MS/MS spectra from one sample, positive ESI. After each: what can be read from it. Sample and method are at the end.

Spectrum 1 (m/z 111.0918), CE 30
> 10 %: m/z 111.0919 [C6H11N2+ precursor], 70.0659 [C4H8N+ (loss of C2H3N)]
≤ 10 %: m/z 109.0762, 96.0812, 95.0609 [C5H7N2+ (loss of CH4)], 84.0814 [C5H10N+ (loss of HCN)], 83.0609 [C4H7N2+ (loss of C2H4)], 82.0655 [C5H8N+ (loss of CH3N)], 80.9388, 70.1038, 69.0704 [C5H9+ (loss of CH2N2)], 69.0455 [C3H5N2+ (loss of C3H6)], 64.0673, 58.0436
Call: Ion formula C6H11N2+; adduct and structure open. Possibly formed in the source. RT = 1.0 min

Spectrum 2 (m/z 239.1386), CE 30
> 10 %: m/z 239.1386 [C12H19N2O3+ precursor], 221.1281 [C12H17N2O2+ (loss of H2O)], 212.1278 [C11H18NO3+ (loss of HCN)], 194.1369, 193.1333 [C11H17N2O+ (loss of CH2O2)], 56.0504 [C3H6N+]
≤ 10 %: m/z 194.1171 [C11H16NO2+ (loss of CH3NO)], 179.1059, 176.1068 [C11H14NO+ (loss of CH5NO2)], 171.1120, 165.1384 [C10H17N2+ (loss of C2H2O3)], 164.1068 [C10H14NO+ (loss of C2H5NO2)], 123.0805, 84.0813 [C5H10N+]
Call: Ion formula C12H19N2O3+; adduct and structure open. RT = 1.8 min

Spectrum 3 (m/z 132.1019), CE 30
> 10 %: m/z 88.0762 [C4H10NO+ (loss of C2H4O)], 86.0969 [C5H12N+ (loss of CH2O2)]
≤ 10 %: m/z 132.1018 [C6H14NO2+ precursor], 130.0498, 116.0982, 114.0915 [C6H12NO+ (loss of H2O)], 87.1003, 84.0449 [C4H6NO+ (loss of C2H8O)], 74.0243, 72.0815 [C4H10N+ (loss of C2H4O2)], 70.0658, 69.0706
Call: C6H14NO2+; most likely C6H13NO2 as [M+H]+. No structure assigned. RT = 1.4 min.
Possible structures for C6H13NO2 [M+H]+ (probability): Leucine, CC(C)CC(N)C(=O)O 0.41; Isoleucine, CCC(C)C(N)C(=O)O 0.05; something else 0.54

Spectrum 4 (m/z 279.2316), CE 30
> 10 %: m/z 279.2313 [C18H31O2+ precursor], 173.1324, 149.0230, 137.1324 [C10H17+], 135.1167 [C10H15+], 123.1169 [C9H15+], 121.1013 [C9H13+], 109.1014 [C8H13+], 107.0857 [C8H11+], 95.0859 [C7H11+], 93.0703 [C7H9+], 81.0705 [C6H9+], 69.0706 [C5H9+], 67.0550 [C5H7+]
Call: Ion formula C18H31O2+; adduct and structure open. RT = 1.8 min

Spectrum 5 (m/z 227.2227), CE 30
> 10 %: m/z 227.2228 [C12H27N4+ precursor], 211.1076, 209.0921, 204.9224, 186.9119, 141.0002, 129.1387 [C7H17N2+ (loss of C5H10N2)], 128.9535, 123.0807, 112.1123 [C7H14N+], 99.0920 [C5H11N2+], 84.0814 [C5H10N+], 74.0971 [C4H12N+], 70.0659 [C4H8N+]
Call: Ion formula C12H27N4+; adduct and structure open. Another ion of the same compound would help confirm this. RT = 1.1 min

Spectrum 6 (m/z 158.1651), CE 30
> 10 %: m/z 141.0004, 115.1231 [C6H15N2+ (loss of C2H5N)], 114.0915, 113.1075 [C6H13N2+ (loss of C2H7N)], 112.1123 [C7H14N+ (loss of CH6N2)], 105.0450, 98.0968 [C6H12N+ (loss of C2H8N2)], 95.0495, 89.1078 [C4H13N2+ (loss of C4H7N)], 86.0969 [C5H12N+ (loss of C3H8N2)], 84.0813 [C5H10N+ (loss of C3H10N2)], 72.0815 [C4H10N+ (loss of C4H10N2)], 70.0659 [C4H8N+ (loss of C4H12N2)], 53.0395 [C4H5+]
Call: Ion formula C8H20N3+; adduct and structure open. RT = 1.1 min

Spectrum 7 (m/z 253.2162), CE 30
> 10 %: m/z 141.1272 [C9H17O+], 123.1168 [C9H15+], 113.0962 [C7H13O+], 109.1014 [C8H13+], 107.0857 [C8H11+], 97.1015 [C7H13+], 95.0859 [C7H11+], 85.1017 [C6H13+], 83.0861 [C6H11+], 81.0704 [C6H9+], 71.0862 [C5H11+], 69.0706 [C5H9+], 67.0550 [C5H7+], 57.0707 [C4H9+]
Call: Ion formula C16H29O2+; adduct and structure open. Likely class: Fatty Acyls. RT = 1.9 min

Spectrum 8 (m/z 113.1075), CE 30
> 10 %: m/z 113.1075 [C6H13N2+ precursor], 111.0919, 96.0811 [C6H10N+ (loss of NH3)], 72.0815 [C4H10N+ (loss of C2H3N)], 70.0658 [C4H8N+ (loss of C2H5N)], 58.0660 [C3H8N+ (loss of C3H5N)]
≤ 10 %: m/z 97.0845, 97.0651, 95.0607, 79.0548, 69.0706 [C5H9+ (loss of CH4N2)], 68.0502 [C4H6N+ (loss of C2H7N)], 56.0503 [C3H6N+ (loss of C3H7N)], 55.0550 [C4H7+ (loss of C2H6N2)]
Call: C6H13N2+; most likely C6H12N2 as [M+H]+. No structure assigned. RT = 1.8 min

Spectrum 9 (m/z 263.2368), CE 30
> 10 %: m/z 263.2364 [C18H31O+ precursor], 245.2259 [C18H29+ (loss of H2O)], 173.1725, 158.1536, 143.1346, 130.1314, 123.1169 [C9H15+], 109.1014 [C8H13+], 102.1093, 95.0859 [C7H11+], 87.0905, 81.0704 [C6H9+], 67.0550 [C5H7+], 57.0707 [C4H9+]
Call: Ion formula C18H31O+; adduct and structure open. RT = 1.9 min

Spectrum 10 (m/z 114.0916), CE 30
> 10 %: m/z 114.0915 [C6H12NO+ precursor], 98.0968, 96.0812 [C6H10N+ (loss of H2O)], 72.0815 [C4H10N+ (loss of C2H2O)], 70.0659 [C4H8N+ (loss of C2H4O)], 58.0660 [C3H8N+ (loss of C3H4O)], 55.0551 [C4H7+ (loss of C2H5NO)]
≤ 10 %: m/z 97.0845, 86.0606 [C4H8NO+ (loss of C2H4)], 74.0971, 72.0451, 71.0692, 68.0502 [C4H6N+ (loss of C2H6O)], 56.0503 [C3H6N+ (loss of C3H6O)]
Call: Ion formula C6H12NO+; adduct and structure open. RT = 1.1 min

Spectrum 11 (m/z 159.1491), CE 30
> 10 %: m/z 159.1491 [C8H19N2O+ precursor], 141.0003, 116.1072 [C6H14NO+ (loss of C2H5N)], 115.1232 [C6H15N2+ (loss of C2H4O)], 114.0916 [C6H12NO+ (loss of C2H7N)], 113.1075 [C6H13N2+ (loss of C2H6O)], 105.0450, 98.0968 [C6H12N+ (loss of C2H7NO)], 95.0496, 89.1078 [C4H13N2+ (loss of C4H6O)], 84.0813 [C5H10N+ (loss of C3H9NO)], 72.0815 [C4H10N+ (loss of C4H9NO)], 70.0659 [C4H8N+ (loss of C4H11NO)], 53.0395 [C4H5+]
Call: C8H19N2O+; most likely C8H18N2O as [M+H]+. No structure assigned. RT = 1.3 min

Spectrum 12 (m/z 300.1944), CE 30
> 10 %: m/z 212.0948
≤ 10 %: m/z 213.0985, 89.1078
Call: No annotation. RT = 1.6 min

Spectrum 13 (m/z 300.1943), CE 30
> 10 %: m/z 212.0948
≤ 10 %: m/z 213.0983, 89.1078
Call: Not annotated. RT = 1.8 min

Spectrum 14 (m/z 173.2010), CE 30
> 10 %: m/z 173.2010 [C10H25N2+ precursor], 128.1434 [C8H18N+ (loss of C2H7N)], 100.1124 [C6H14N+ (loss of C4H11N)]
≤ 10 %: m/z 171.1126, 101.1157, 86.0970, 72.0815, 58.0660
Call: C10H25N2+; most likely C10H24N2 as [M+H]+. No structure assigned. RT = 1.1 min.
Possible structures for C10H24N2 [M+H]+ (probability): 1-N,1-N,3-N-triethylbutane-1,3-diamine, CCNC(C)CCN(CC)CC 0.14; something else 0.86

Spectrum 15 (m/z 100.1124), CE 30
> 10 %: m/z 100.1124 [C6H14N+ precursor], 82.0657, 59.0612, 58.0660 [C3H8N+ (loss of C3H6)], 56.0504 [C3H6N+ (loss of C3H8)]
≤ 10 %: m/z 98.0968, 98.0716, 84.0814 [C5H10N+ (loss of CH4)], 83.0861 [C6H11+ (loss of NH3)], 82.0293, 72.0815 [C4H10N+ (loss of C2H4)], 72.0451, 57.0707 [C4H9+ (loss of C2H5N)], 55.0551 [C4H7+ (loss of C2H7N)]
Call: Ion formula C6H14N+; adduct and structure open. Another ion of the same compound would help confirm this. RT = 1.7 min

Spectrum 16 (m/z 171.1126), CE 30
> 10 %: m/z 171.1125 [C8H15N2O2+ precursor], 125.1073 [C7H13N2+ (loss of CH2O2)], 109.0650 [C7H9O+ (loss of CH6N2O)]
≤ 10 %: m/z 154.0861 [C8H12NO2+ (loss of NH3)], 153.1021 [C8H13N2O+ (loss of H2O)], 142.0860 [C7H12NO2+ (loss of CH3N)], 126.0913 [C7H12NO+ (loss of CH3NO)], 125.0962, 123.0805, 114.0915 [C6H12NO+ (loss of C2H3NO)], 111.0806 [C7H11O+ (loss of CH4N2O)], 100.1124 [C6H14N+ (loss of C2HNO2)], 89.0713 [C3H9N2O+ (loss of C5H6O)], 81.0704 [C6H9+ (loss of C2H6N2O2)]
Call: Ion formula C8H15N2O2+; adduct and structure open. RT = 1.5 min

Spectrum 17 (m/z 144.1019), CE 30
> 10 %: m/z 100.1124 [C6H14N+ (loss of CO2)], 72.0815 [C4H10N+ (loss of C3H4O2)]
≤ 10 %: m/z 121.9662, 98.0968, 58.0660 [C3H8N+ (loss of C4H6O2)]
Call: Ion formula C7H14NO2+; adduct and structure open. RT = 1.2 min

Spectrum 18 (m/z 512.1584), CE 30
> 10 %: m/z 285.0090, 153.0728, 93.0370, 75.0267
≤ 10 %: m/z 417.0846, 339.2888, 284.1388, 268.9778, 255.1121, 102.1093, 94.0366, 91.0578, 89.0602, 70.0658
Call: Not annotated. RT = 2.0 min

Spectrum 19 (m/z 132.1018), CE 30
> 10 %: m/z 114.0915 [C6H12NO+ (loss of H2O)], 88.0762 [C4H10NO+ (loss of C2H4O)], 86.0970 [C5H12N+ (loss of CH2O2)], 84.0450 [C4H6NO+ (loss of C2H8O)], 72.0815 [C4H10N+ (loss of C2H4O2)]
≤ 10 %: m/z 132.1018 [C6H14NO2+ precursor], 130.0499, 116.0983, 87.1003, 87.0921, 86.0064, 74.0244, 70.0659 [C4H8N+ (loss of C2H6O2)], 69.0706
Call: C6H14NO2+; most likely C6H13NO2 as [M+H]+. No structure assigned. RT = 1.1 min.
Possible structures for C6H13NO2 [M+H]+ (probability): Leucine, CC(C)CC(N)C(=O)O 0.29; Isoleucine, CCC(C)C(N)C(=O)O 0.10; something else 0.61

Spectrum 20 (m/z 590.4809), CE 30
> 10 %: m/z 366.2664 [C18H40NO4S+], 352.2509 [C17H38NO4S+], 349.2592, 348.2560 [C18H38NO3S+], 335.2435, 334.2404 [C17H36NO3S+], 124.0063 [C2H6NO3S+], 109.1014 [C8H13+], 97.1015 [C7H13+], 95.0859 [C7H11+], 83.0861 [C6H11+], 81.0705 [C6H9+], 71.0862 [C5H11+], 57.0707 [C4H9+]
Call: C33H68NO5S+; most likely C33H67NO5S as [M+H]+. No structure assigned. Likely class: Fatty Acyls. RT = 1.8 min.
Possible structures for C33H67NO5S [M+H]+ (probability): 2-(hexadecanoylamino)-3-hydroxyheptadecane-1-sulfonic acid, CCCCCCCCCCCCCCCC(=O)NC(CS(=O)(=O)O)C(O)CCCCCCCCCCCCCC 0.13; CC(C)CCCCCCCCCCCCC(=O)NC(CS(=O)(=O)O)C(O)CCCCCCCCCCCC(C)C (in silico) 0.03; something else 0.84

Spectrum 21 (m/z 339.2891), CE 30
> 10 %: m/z 339.2888 [C21H39O3+ precursor], 135.1167 [C10H15+], 121.1013 [C9H13+], 109.1014 [C8H13+], 97.1016 [C7H13+], 95.0859 [C7H11+], 83.0861 [C6H11+], 81.0705 [C6H9+], 71.0862 [C5H11+], 69.0706 [C5H9+], 67.0550 [C5H7+], 57.0707 [C4H9+], 57.0343 [C3H5O+], 55.0551 [C4H7+]
Call: C21H39O3+; most likely C21H40O4 as [M+H-H2O]+. No structure assigned. RT = 1.9 min

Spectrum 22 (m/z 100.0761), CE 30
> 10 %: m/z 100.0760 [C5H10NO+ precursor], 98.0968, 82.0657 [C5H8N+ (loss of H2O)], 72.0814 [C4H10N+ (loss of CO)], 71.0611, 59.0612, 58.0660 [C3H8N+ (loss of C2H2O)], 56.0503 [C3H6N+ (loss of C2H4O)], 55.0551 [C4H7+ (loss of CH3NO)]
≤ 10 %: m/z 85.0891, 84.0813, 74.0970, 70.0658 [C4H8N+ (loss of CH2O)], 54.0347 [C3H4N+ (loss of C2H6O)]
Call: Ion formula C5H10NO+; adduct and structure open. RT = 1.0 min

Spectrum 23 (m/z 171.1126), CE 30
> 10 %: m/z 171.1126 [C8H15N2O2+ precursor], 143.1177 [C7H15N2O+ (loss of CO)], 125.1074 [C7H13N2+ (loss of CH2O2)], 100.1124 [C6H14N+ (loss of C2HNO2)], 72.0815 [C4H10N+ (loss of C4H5NO2)]
≤ 10 %: m/z 154.0861 [C8H12NO2+ (loss of NH3)], 153.1018 [C8H13N2O+ (loss of H2O)], 126.0915 [C7H12NO+ (loss of CH3NO)], 114.0916 [C6H12NO+ (loss of C2H3NO)], 111.0919 [C6H11N2+ (loss of C2H4O2)], 109.0650 [C7H9O+ (loss of CH6N2O)], 98.0968 [C6H12N+ (loss of C2H3NO2)], 89.0714 [C3H9N2O+ (loss of C5H6O)], 84.0814 [C5H10N+ (loss of C3H5NO2)]
Call: Ion formula C8H15N2O2+; adduct and structure open. RT = 1.2 min

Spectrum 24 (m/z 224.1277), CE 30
> 10 %: m/z 224.1277 [C12H18NO3+ precursor], 165.0544 [C9H9O3+ (loss of C3H9N)], 121.0648 [C8H9O+], 93.0702 [C7H9+]
≤ 10 %: m/z 197.1286, 196.0150, 95.0859 [C7H11+], 86.0968 [C5H12N+], 84.0812 [C5H10N+], 83.0861 [C6H11+], 69.0706 [C5H9+], 60.0815 [C3H10N+], 58.0659 [C3H8N+], 57.0707 [C4H9+]
Call: Ion formula C12H18NO3+; adduct and structure open. RT = 1.6 min

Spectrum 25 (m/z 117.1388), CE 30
> 10 %: m/z 100.1124 [C6H14N+ (loss of NH3)], 72.0815 [C4H10N+ (loss of C2H7N)]
≤ 10 %: m/z 101.0600, 100.0760, 98.0968, 73.0848, 70.0658, 58.0660 [C3H8N+ (loss of C3H9N)], 55.0551 [C4H7+ (loss of C2H10N2)]
Call: Ion formula C6H17N2+; adduct and structure open. Likely class: Organonitrogen compounds. RT = 1.2 min

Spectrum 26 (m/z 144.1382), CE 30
> 10 %: m/z 100.1124 [C6H14N+ (loss of C2H4O)], 72.0815 [C4H10N+ (loss of C4H8O)]
≤ 10 %: m/z 121.9663, 58.0660 [C3H8N+ (loss of C5H10O)]
Call: C8H18NO+; most likely C8H17NO as [M+H]+. No structure assigned. RT = 1.2 min.
Possible structures for C8H17NO [M+H]+ (probability): 3-(diethylamino)butan-2-one, CCN(CC)C(C)C(C)=O 0.12; 2-ethenoxy-N,N-diethylethanamine, C=COCCN(CC)CC 0.03; something else 0.85

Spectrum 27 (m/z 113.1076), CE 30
> 10 %: m/z 113.1075 [C6H13N2+ precursor], 111.0919, 96.0812 [C6H10N+ (loss of NH3)], 72.0815 [C4H10N+ (loss of C2H3N)], 70.0659 [C4H8N+ (loss of C2H5N)], 58.0660 [C3H8N+ (loss of C3H5N)]
≤ 10 %: m/z 97.0845, 97.0763 [C5H9N2+ (loss of CH4)], 86.0606, 79.0548, 71.0692, 69.0706, 68.0502 [C4H6N+ (loss of C2H7N)], 56.0504 [C3H6N+ (loss of C3H7N)]
Call: Ion formula C6H13N2+; adduct and structure open. RT = 1.2 min

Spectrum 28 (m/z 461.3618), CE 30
> 10 %: m/z 166.0942, 165.0909 [C10H13O2+]
≤ 10 %: m/z 461.3576 [C29H49O4+ precursor], 442.3429, 414.3481, 205.1221 [C13H17O2+], 166.0862, 164.0831, 149.0959 [C10H13O+], 133.0859, 120.0809, 102.1094, 89.0602, 57.0707
Call: Best ion formula, uncertain: C29H49O4+. RT = 1.9 min

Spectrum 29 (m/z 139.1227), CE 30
> 10 %: m/z 139.1228 [C8H15N2+ precursor]
≤ 10 %: m/z 123.0666, 111.0919 [C6H11N2+ (loss of C2H4)], 98.0968 [C6H12N+ (loss of C2H3N)], 97.0764 [C5H9N2+ (loss of C3H6)], 87.0351, 70.0658 [C4H8N+ (loss of C4H7N)], 59.8954, 54.0038
Call: Ion formula C8H15N2+; adduct and structure open. RT = 1.0 min

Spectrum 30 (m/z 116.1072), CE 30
> 10 %: m/z 100.1124, 98.0968 [C6H12N+ (loss of H2O)], 72.0815 [C4H10N+ (loss of C2H4O)], 70.0658 [C4H8N+ (loss of C2H6O)]
≤ 10 %: m/z 116.1071 [C6H14NO+ precursor], 114.0915, 74.0971, 73.0848, 58.0660 [C3H8N+ (loss of C3H6O)], 55.0551 [C4H7+ (loss of C2H7NO)]
Call: Ion formula C6H14NO+; adduct and structure open. RT = 1.1 min

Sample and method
Organism: Mus musculus gut microbiota
Mass spectrometer: Thermo Q Exactive Orbitrap
Dose: 4 g/L
Material: culture medium of fecal microbiota
Time: 24 h
Treatment: 13C-cellulose
Method: HILIC positive mode
Sample: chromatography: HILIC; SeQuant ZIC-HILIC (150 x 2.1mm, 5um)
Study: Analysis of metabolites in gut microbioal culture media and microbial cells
